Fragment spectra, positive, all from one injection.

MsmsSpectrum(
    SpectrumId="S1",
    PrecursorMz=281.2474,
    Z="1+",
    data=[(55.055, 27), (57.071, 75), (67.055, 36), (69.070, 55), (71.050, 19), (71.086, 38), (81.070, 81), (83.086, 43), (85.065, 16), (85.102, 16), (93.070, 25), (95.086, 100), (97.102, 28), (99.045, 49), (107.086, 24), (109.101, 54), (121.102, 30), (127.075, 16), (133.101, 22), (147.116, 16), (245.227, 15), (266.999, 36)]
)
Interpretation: The ion is C18H33O2+. Confidence 1.00. tR 689 s.
Ranked candidates for C18H34O3 [M+H-H2O]+: 10-Oxooctadecanoic acid, CCCCCCCCC(=O)CCCCCCCCC(=O)O 0.30; FA 18:1+1O, CCCCCCCCC1OC1CCCCCCCC(=O)O 0.03; other 0.67
Fragment ions: 55.055 C4H7+; 57.071 C4H9+; 67.055 C5H7+; 69.070 C5H9+; 71.050 C4H7O+; 71.086 C5H11+; 81.070 C6H9+; 83.086 C6H11+; 85.065 C5H9O+; 85.102 C6H13+; 93.070 C7H9+; 95.086 C7H11+; 97.102 C7H13+; 99.045 C5H7O2+; 107.086 C8H11+; 109.101 C8H13+; 121.102 C9H13+; 127.075 C7H11O2+; 133.101 C10H13+; 147.116 C11H15+; 245.227 C18H29+ (2 H2O lost)

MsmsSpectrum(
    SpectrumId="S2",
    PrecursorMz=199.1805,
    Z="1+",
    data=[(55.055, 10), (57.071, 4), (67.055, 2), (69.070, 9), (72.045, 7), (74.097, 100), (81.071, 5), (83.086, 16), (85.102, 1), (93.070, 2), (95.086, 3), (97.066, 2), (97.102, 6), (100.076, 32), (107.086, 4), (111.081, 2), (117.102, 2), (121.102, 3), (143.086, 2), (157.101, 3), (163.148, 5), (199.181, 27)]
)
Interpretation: Ion C11H23N2O+, likely [M+H]+ of C11H22N2O; structure open. Likely class: Organic carbonic acids and derivatives. Confidence 0.94. tR 691 s.
Ranked candidates for C11H22N2O [M+H]+: 3-cyclohexyl-1,1-diethylurea, CCN(CC)C(=O)NC1CCCCC1 0.20; other 0.80
Fragment ions: 55.055 C4H7+; 57.071 C4H9+; 69.070 C5H9+; 72.045 C3H6NO+; 74.097 C4H12N+; 81.071 C6H9+; 83.086 C6H11+; 97.102 C7H13+; 100.076 C5H10NO+ (C6H13N lost); 199.181 C11H23N2O+ (precursor)

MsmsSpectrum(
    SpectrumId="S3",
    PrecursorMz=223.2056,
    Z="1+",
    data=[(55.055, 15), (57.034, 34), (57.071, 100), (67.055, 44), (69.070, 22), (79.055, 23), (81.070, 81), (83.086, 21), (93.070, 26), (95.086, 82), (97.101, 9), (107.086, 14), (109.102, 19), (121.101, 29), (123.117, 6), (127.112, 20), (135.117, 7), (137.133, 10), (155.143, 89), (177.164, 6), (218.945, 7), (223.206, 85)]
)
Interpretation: The ion is C15H27O+. Confidence 1.00. tR 691 s.
Fragment ions: 55.055 C4H7+; 57.034 C3H5O+; 57.071 C4H9+; 67.055 C5H7+; 69.070 C5H9+; 79.055 C6H7+; 81.070 C6H9+; 83.086 C6H11+; 93.070 C7H9+; 95.086 C7H11+; 97.101 C7H13+; 107.086 C8H11+; 109.102 C8H13+; 121.101 C9H13+; 123.117 C9H15+; 127.112 C8H15O+ (C7H12 lost); 135.117 C10H15+ (C5H12O lost); 137.133 C10H17+ (C5H10O lost); 155.143 C10H19O+ (C5H8 lost); 177.164 C13H21+ (C2H6O lost); 223.206 C15H27O+ (precursor)

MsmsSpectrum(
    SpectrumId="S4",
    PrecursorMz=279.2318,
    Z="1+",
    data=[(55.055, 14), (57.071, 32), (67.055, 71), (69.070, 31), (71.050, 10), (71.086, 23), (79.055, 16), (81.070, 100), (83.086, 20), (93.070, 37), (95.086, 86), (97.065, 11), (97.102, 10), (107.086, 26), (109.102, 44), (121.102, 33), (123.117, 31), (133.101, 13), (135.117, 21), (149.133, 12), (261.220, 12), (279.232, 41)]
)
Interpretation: The ion is C18H31O2+. Likely class: Fatty Acyls. Confidence 1.00. tR 693 s.
Fragment ions: 55.055 C4H7+; 57.071 C4H9+; 67.055 C5H7+; 69.070 C5H9+; 71.050 C4H7O+; 71.086 C5H11+; 79.055 C6H7+; 81.070 C6H9+; 83.086 C6H11+; 93.070 C7H9+; 95.086 C7H11+; 97.065 C6H9O+; 97.102 C7H13+; 107.086 C8H11+; 109.102 C8H13+; 121.102 C9H13+; 123.117 C9H15+; 133.101 C10H13+; 135.117 C10H15+; 149.133 C11H17+; 279.232 C18H31O2+ (precursor)

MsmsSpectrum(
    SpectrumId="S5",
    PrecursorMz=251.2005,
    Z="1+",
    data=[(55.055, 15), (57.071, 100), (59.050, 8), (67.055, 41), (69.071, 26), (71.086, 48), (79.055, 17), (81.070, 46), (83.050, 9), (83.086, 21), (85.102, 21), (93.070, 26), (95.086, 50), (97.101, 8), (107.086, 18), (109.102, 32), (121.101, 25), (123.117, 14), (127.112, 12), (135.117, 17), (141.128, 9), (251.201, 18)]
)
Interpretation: The ion is C16H27O2+. Confidence 1.00. tR 694 s.
Fragment ions: 55.055 C4H7+; 57.071 C4H9+; 59.050 C3H7O+; 67.055 C5H7+; 69.071 C5H9+; 71.086 C5H11+; 79.055 C6H7+; 81.070 C6H9+; 83.050 C5H7O+; 83.086 C6H11+; 85.102 C6H13+; 93.070 C7H9+; 95.086 C7H11+; 97.101 C7H13+; 107.086 C8H11+; 109.102 C8H13+; 121.101 C9H13+; 123.117 C9H15+; 127.112 C8H15O+; 135.117 C10H15+; 141.128 C9H17O+; 251.201 C16H27O2+ (precursor)

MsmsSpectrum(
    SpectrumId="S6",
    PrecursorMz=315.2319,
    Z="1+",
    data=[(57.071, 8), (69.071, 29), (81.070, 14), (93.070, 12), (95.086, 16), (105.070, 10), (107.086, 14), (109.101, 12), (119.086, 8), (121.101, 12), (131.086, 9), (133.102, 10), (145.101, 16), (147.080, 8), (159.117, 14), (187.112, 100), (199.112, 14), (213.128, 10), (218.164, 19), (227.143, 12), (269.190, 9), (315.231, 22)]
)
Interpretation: The ion is C21H31O2+. Confidence 1.00. tR 695 s.
Fragment ions: 57.071 C4H9+; 69.071 C5H9+; 81.070 C6H9+; 93.070 C7H9+; 95.086 C7H11+; 105.070 C8H9+; 107.086 C8H11+; 109.101 C8H13+; 119.086 C9H11+; 121.101 C9H13+; 131.086 C10H11+; 133.102 C10H13+; 145.101 C11H13+; 147.080 C10H11O+; 159.117 C12H15+; 187.112 C13H15O+; 199.112 C14H15O+; 213.128 C15H17O+; 315.231 C21H31O2+ (precursor)

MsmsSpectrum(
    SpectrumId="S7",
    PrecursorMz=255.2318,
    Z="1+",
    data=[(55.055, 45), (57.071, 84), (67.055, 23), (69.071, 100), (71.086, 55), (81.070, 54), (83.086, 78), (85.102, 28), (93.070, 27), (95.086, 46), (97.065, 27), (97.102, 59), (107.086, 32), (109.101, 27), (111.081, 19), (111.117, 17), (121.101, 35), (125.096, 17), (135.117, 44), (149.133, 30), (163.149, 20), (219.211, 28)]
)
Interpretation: The ion is C16H31O2+. Likely class: Fatty Acyls. Confidence 1.00. tR 695 s.
Fragment ions: 55.055 C4H7+; 57.071 C4H9+; 67.055 C5H7+; 69.071 C5H9+; 71.086 C5H11+; 81.070 C6H9+; 83.086 C6H11+; 85.102 C6H13+; 93.070 C7H9+; 95.086 C7H11+; 97.065 C6H9O+; 97.102 C7H13+; 107.086 C8H11+; 109.101 C8H13+; 111.081 C7H11O+; 111.117 C8H15+; 121.101 C9H13+; 125.096 C8H13O+; 135.117 C10H15+; 219.211 C16H27+ (2 H2O lost)

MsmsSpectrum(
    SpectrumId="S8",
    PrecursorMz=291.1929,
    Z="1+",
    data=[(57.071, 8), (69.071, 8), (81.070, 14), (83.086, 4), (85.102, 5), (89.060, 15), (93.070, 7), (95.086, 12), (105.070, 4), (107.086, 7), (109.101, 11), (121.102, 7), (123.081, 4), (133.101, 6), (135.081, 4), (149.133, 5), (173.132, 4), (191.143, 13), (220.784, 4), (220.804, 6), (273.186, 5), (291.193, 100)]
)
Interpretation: The ion is C16H28NaO3+. Another ion of the same compound would help confirm this. Confidence 0.97. tR 696 s.
Fragment ions: 57.071 C4H9+; 69.071 C5H9+; 81.070 C6H9+; 83.086 C6H11+; 85.102 C6H13+; 93.070 C7H9+; 95.086 C7H11+; 105.070 C8H9+; 107.086 C8H11+; 109.101 C8H13+; 121.102 C9H13+; 123.081 C8H11O+; 133.101 C10H13+; 135.081 C9H11O+; 149.133 C11H17+; 173.132 C13H17+; 191.143 C13H19O+; 291.193 C16H28NaO3+ (precursor)

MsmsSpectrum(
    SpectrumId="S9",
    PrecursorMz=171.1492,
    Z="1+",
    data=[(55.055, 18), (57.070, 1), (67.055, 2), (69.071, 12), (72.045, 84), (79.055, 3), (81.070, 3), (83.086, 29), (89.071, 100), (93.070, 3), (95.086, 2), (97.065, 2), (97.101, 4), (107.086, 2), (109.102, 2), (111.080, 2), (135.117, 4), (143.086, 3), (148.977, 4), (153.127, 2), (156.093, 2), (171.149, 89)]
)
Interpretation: Ion C9H19N2O+, likely [M+H]+ of C9H18N2O; structure open. Confidence 0.91. tR 696 s.
Ranked candidates for C9H18N2O [M+H]+: 3-Cyclohexyl-1,1-dimethylurea, CN(C)C(=O)NC1CCCCC1 0.49; other 0.51
Fragment ions: 55.055 C4H7+; 69.071 C5H9+; 72.045 C3H6NO+ (C6H13N lost); 83.086 C6H11+ (C3H8N2O lost); 89.071 C3H9N2O+ (C6H10 lost); 97.101 C7H13+ (C2H6N2O lost); 171.149 C9H19N2O+ (precursor)

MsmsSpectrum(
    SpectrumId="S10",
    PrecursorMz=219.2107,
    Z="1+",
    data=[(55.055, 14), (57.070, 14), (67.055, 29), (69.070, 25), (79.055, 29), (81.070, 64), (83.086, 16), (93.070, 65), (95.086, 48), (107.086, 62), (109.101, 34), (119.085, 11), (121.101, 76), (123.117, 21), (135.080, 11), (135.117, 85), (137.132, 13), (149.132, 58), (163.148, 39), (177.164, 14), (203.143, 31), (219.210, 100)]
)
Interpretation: The ion is C16H27+. Confidence 1.00. tR 696 s.
Fragment ions: 55.055 C4H7+; 57.070 C4H9+; 67.055 C5H7+; 69.070 C5H9+; 79.055 C6H7+; 81.070 C6H9+; 83.086 C6H11+; 93.070 C7H9+; 95.086 C7H11+; 107.086 C8H11+; 109.101 C8H13+; 119.085 C9H11+; 121.101 C9H13+ (C7H14 lost); 123.117 C9H15+ (C7H12 lost); 135.117 C10H15+ (C6H12 lost); 137.132 C10H17+ (C6H10 lost); 149.132 C11H17+ (C5H10 lost); 163.148 C12H19+ (C4H8 lost); 177.164 C13H21+ (C3H6 lost); 219.210 C16H27+ (precursor)

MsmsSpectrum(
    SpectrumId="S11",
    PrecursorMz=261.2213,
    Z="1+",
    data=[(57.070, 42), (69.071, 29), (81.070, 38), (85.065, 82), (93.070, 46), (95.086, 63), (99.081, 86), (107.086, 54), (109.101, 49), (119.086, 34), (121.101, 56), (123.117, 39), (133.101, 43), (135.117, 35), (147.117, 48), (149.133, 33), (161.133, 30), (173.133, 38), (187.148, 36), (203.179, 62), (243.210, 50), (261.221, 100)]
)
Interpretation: The ion is C18H29O+. Confidence 1.00. tR 697 s.
Fragment ions: 57.070 C4H9+; 69.071 C5H9+; 81.070 C6H9+; 85.065 C5H9O+; 93.070 C7H9+; 95.086 C7H11+; 99.081 C6H11O+; 107.086 C8H11+; 109.101 C8H13+; 119.086 C9H11+; 121.101 C9H13+; 123.117 C9H15+; 133.101 C10H13+; 135.117 C10H15+; 147.117 C11H15+; 149.133 C11H17+; 161.133 C12H17+; 173.133 C13H17+ (C5H12O lost); 187.148 C14H19+ (C4H10O lost); 203.179 C15H23+ (C3H6O lost); 261.221 C18H29O+ (precursor)

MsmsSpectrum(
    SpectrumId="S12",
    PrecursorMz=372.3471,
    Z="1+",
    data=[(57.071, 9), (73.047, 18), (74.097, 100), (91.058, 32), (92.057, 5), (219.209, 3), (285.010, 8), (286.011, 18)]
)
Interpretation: The ion is C22H46NO3+. Confidence 0.96. tR 697 s.
Fragment ions: 57.071 C4H9+; 74.097 C4H12N+

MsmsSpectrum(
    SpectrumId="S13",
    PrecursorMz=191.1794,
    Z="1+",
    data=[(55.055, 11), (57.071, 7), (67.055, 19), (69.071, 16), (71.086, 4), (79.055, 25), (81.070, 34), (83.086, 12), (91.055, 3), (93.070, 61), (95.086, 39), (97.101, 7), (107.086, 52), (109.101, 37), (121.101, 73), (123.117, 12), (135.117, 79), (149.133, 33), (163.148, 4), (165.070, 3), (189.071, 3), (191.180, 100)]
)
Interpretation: The ion is C14H23+. Confidence 1.00. tR 699 s.
Fragment ions: 55.055 C4H7+; 57.071 C4H9+; 67.055 C5H7+; 69.071 C5H9+; 71.086 C5H11+; 79.055 C6H7+; 81.070 C6H9+; 83.086 C6H11+; 93.070 C7H9+ (C7H14 lost); 95.086 C7H11+ (C7H12 lost); 97.101 C7H13+ (C7H10 lost); 107.086 C8H11+ (C6H12 lost); 109.101 C8H13+ (C6H10 lost); 121.101 C9H13+ (C5H10 lost); 123.117 C9H15+ (C5H8 lost); 135.117 C10H15+ (C4H8 lost); 149.133 C11H17+ (C3H6 lost); 163.148 C12H19+ (C2H4 lost); 191.180 C14H23+ (precursor)

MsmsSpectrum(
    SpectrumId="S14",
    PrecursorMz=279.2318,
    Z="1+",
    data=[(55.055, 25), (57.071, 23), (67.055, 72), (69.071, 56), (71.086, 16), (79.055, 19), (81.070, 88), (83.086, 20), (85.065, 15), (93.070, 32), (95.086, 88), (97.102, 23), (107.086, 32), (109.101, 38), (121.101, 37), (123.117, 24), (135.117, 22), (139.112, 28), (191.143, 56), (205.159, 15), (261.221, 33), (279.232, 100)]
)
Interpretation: The ion is C18H31O2+. Likely class: Fatty Acyls. Confidence 1.00. tR 699 s.
Fragment ions: 55.055 C4H7+; 57.071 C4H9+; 67.055 C5H7+; 69.071 C5H9+; 71.086 C5H11+; 79.055 C6H7+; 81.070 C6H9+; 83.086 C6H11+; 85.065 C5H9O+; 93.070 C7H9+; 95.086 C7H11+; 97.102 C7H13+; 107.086 C8H11+; 109.101 C8H13+; 121.101 C9H13+; 123.117 C9H15+; 135.117 C10H15+; 139.112 C9H15O+; 191.143 C13H19O+ (C5H12O lost); 205.159 C14H21O+ (C4H10O lost); 261.221 C18H29O+ (H2O lost); 279.232 C18H31O2+ (precursor)

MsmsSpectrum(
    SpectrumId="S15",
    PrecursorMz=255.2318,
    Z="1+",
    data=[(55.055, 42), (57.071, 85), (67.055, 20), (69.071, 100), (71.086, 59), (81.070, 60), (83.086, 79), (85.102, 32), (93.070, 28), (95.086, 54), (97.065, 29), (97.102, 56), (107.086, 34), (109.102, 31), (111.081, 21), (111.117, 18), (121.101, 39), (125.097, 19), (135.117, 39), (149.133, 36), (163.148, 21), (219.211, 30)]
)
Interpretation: The ion is C16H31O2+. Likely class: Fatty Acyls. Confidence 1.00. tR 701 s.
Fragment ions: 55.055 C4H7+; 57.071 C4H9+; 67.055 C5H7+; 69.071 C5H9+; 71.086 C5H11+; 81.070 C6H9+; 83.086 C6H11+; 85.102 C6H13+; 93.070 C7H9+; 95.086 C7H11+; 97.065 C6H9O+; 97.102 C7H13+; 107.086 C8H11+; 109.102 C8H13+; 111.081 C7H11O+; 111.117 C8H15+; 121.101 C9H13+; 125.097 C8H13O+; 135.117 C10H15+; 219.211 C16H27+ (2 H2O lost)

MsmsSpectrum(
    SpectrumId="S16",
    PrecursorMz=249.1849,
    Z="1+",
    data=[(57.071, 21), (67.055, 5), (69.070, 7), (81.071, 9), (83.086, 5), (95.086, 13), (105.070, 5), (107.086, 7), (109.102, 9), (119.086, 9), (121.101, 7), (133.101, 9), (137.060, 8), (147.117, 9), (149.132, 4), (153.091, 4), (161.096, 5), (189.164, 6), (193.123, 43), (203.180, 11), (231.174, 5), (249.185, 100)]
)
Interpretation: Ion C16H25O2+, likely [M+H]+ of C16H24O2; structure open. Confidence 0.94. tR 702 s.
Fragment ions: 57.071 C4H9+; 67.055 C5H7+; 69.070 C5H9+; 81.071 C6H9+; 83.086 C6H11+; 95.086 C7H11+; 105.070 C8H9+; 107.086 C8H11+; 109.102 C8H13+; 119.086 C9H11+; 121.101 C9H13+; 133.101 C10H13+; 137.060 C8H9O2+; 147.117 C11H15+; 153.091 C9H13O2+ (C7H12 lost); 161.096 C11H13O+ (C5H12O lost); 189.164 C14H21+ (C2H4O2 lost); 193.123 C12H17O2+ (C4H8 lost); 203.180 C15H23+ (CH2O2 lost); 231.174 C16H23O+ (H2O lost); 249.185 C16H25O2+ (precursor)

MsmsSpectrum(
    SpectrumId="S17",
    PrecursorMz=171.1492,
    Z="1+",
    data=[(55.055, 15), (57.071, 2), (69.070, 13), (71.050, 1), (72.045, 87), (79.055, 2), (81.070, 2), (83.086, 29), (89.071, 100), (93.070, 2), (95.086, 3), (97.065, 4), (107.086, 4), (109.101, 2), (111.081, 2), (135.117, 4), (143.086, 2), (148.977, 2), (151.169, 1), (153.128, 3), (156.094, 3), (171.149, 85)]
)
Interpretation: Ion C9H19N2O+, likely [M+H]+ of C9H18N2O; structure open. Confidence 0.91. tR 702 s.
Ranked candidates for C9H18N2O [M+H]+: 3-Cyclohexyl-1,1-dimethylurea, CN(C)C(=O)NC1CCCCC1 0.49; other 0.51
Fragment ions: 55.055 C4H7+; 69.070 C5H9+; 72.045 C3H6NO+ (C6H13N lost); 83.086 C6H11+ (C3H8N2O lost); 89.071 C3H9N2O+ (C6H10 lost); 97.065 C6H9O+ (C3H10N2 lost); 171.149 C9H19N2O+ (precursor)

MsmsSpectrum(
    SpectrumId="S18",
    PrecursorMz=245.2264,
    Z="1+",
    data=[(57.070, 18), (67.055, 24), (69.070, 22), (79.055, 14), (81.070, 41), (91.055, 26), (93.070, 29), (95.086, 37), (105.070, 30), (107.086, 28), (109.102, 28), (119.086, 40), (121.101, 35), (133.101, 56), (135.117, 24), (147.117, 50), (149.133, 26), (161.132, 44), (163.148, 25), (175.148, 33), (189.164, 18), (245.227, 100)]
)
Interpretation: The ion is C18H29+. Confidence 1.00. tR 702 s.
Ranked candidates for C18H30O [M+H-H2O]+: octadeca-7,9,12,15-tetraen-6-ol, CCC=CCC=CCC=CC=CC(O)CCCCC 0.38; octadeca-3,6,10,12-tetraen-9-ol, CCC=CCC=CCC(O)C=CC=CCCCCC 0.06; octadeca-4,6,9,12-tetraen-3-ol, CCCCCC=CCC=CCC=CC=CC(O)CC 0.04; other 0.52
Fragment ions: 57.070 C4H9+; 67.055 C5H7+; 69.070 C5H9+; 79.055 C6H7+; 81.070 C6H9+; 91.055 C7H7+; 93.070 C7H9+; 95.086 C7H11+; 105.070 C8H9+; 107.086 C8H11+; 109.102 C8H13+; 119.086 C9H11+; 121.101 C9H13+; 133.101 C10H13+; 135.117 C10H15+; 147.117 C11H15+ (C7H14 lost); 149.133 C11H17+ (C7H12 lost); 161.132 C12H17+ (C6H12 lost); 163.148 C12H19+ (C6H10 lost); 175.148 C13H19+ (C5H10 lost); 189.164 C14H21+ (C4H8 lost); 245.227 C18H29+ (precursor)

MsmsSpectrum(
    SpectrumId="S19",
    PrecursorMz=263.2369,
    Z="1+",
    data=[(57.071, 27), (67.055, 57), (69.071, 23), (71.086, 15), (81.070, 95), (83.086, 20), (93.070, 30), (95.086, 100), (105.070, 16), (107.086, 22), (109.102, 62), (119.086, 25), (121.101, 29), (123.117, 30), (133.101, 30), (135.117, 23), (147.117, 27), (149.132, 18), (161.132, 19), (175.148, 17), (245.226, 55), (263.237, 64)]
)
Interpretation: The ion is C18H31O+. Likely class: Fatty Acyls. Confidence 1.00. tR 703 s.
Fragment ions: 57.071 C4H9+; 67.055 C5H7+; 69.071 C5H9+; 71.086 C5H11+; 81.070 C6H9+; 83.086 C6H11+; 93.070 C7H9+; 95.086 C7H11+; 105.070 C8H9+; 107.086 C8H11+; 109.102 C8H13+; 119.086 C9H11+; 121.101 C9H13+; 123.117 C9H15+; 133.101 C10H13+; 135.117 C10H15+; 147.117 C11H15+; 149.132 C11H17+; 161.132 C12H17+; 175.148 C13H19+ (C5H12O lost); 245.226 C18H29+ (H2O lost); 263.237 C18H31O+ (precursor)

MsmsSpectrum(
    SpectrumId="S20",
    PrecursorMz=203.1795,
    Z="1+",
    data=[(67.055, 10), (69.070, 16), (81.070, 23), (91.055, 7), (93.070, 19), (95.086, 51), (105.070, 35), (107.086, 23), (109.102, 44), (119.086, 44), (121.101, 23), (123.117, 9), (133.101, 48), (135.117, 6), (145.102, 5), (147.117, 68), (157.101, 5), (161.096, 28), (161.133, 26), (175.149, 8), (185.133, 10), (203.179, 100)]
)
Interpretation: The ion is C15H23+. Confidence 1.00. tR 703 s.
Fragment ions: 67.055 C5H7+; 69.070 C5H9+; 81.070 C6H9+; 91.055 C7H7+; 93.070 C7H9+; 95.086 C7H11+; 105.070 C8H9+ (C7H14 lost); 107.086 C8H11+ (C7H12 lost); 109.102 C8H13+ (C7H10 lost); 119.086 C9H11+ (C6H12 lost); 121.101 C9H13+ (C6H10 lost); 123.117 C9H15+ (C6H8 lost); 133.101 C10H13+ (C5H10 lost); 135.117 C10H15+ (C5H8 lost); 145.102 C11H13+ (C4H10 lost); 147.117 C11H15+ (C4H8 lost); 161.133 C12H17+ (C3H6 lost); 175.149 C13H19+ (C2H4 lost); 203.179 C15H23+ (precursor)

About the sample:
Sample origin: Mastigocladus laminosus SAG 4.840
Instrument: Q Exactive HF
This injection: extract: solid phase extraction; setting: shaking flask culture; material: culture supernatant
Project: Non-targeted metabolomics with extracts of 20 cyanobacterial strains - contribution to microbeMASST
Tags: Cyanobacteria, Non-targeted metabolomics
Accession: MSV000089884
